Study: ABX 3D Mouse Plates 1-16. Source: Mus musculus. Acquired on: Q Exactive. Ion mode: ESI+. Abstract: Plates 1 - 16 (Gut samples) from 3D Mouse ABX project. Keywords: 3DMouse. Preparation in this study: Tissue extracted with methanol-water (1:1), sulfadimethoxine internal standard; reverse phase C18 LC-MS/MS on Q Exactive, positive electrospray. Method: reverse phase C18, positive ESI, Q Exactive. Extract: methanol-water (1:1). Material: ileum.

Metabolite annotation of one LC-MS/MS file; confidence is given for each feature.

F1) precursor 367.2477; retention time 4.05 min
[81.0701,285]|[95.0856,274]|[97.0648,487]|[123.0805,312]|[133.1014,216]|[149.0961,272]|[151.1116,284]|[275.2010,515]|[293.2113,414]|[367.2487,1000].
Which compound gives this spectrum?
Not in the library, but it fragments like MG 18:3 offset by +13.9793 = +O -H2. (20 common, 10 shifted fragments) Formula C21H34O5, [M+H]+. The scaffold is a hypothesis.
Assigned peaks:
- m/z 367.2487 C21H35O5+ (precursor)
- m/z 275.2010 C18H27O2+ (C3H8O3 lost)
- m/z 151.1116 C10H15O+
- m/z 149.0961 C10H13O+
- m/z 133.1014 C10H13+
- m/z 123.0805 C8H11O+
- m/z 97.0648 C6H9O+
- m/z 95.0856 C7H11+
- m/z 81.0701 C6H9+

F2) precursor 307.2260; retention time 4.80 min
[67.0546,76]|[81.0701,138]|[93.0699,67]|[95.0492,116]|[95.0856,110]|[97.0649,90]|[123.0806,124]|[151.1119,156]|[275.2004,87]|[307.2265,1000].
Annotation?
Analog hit: FA 18:3;O2 | [M+H-H2O]+ | delta +14.0157 | +CH2. (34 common, 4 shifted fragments) Ion formula C19H31O3+. Likely change: one more CH2 (methylated form or homolog). The formula is firmer than the structure.
Assigned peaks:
- m/z 307.2265 C19H31O3+ (precursor)
- m/z 275.2004 C18H27O2+ (CH4O lost)
- m/z 151.1119 C10H15O+
- m/z 123.0806 C8H11O+
- m/z 97.0649 C6H9O+
- m/z 95.0856 C7H11+
- m/z 95.0492 C6H7O+
- m/z 93.0699 C7H9+
- m/z 81.0701 C6H9+
- m/z 67.0546 C5H7+

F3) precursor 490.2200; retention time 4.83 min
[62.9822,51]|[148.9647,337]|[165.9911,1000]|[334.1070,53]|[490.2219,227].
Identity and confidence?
No confident match or formula.
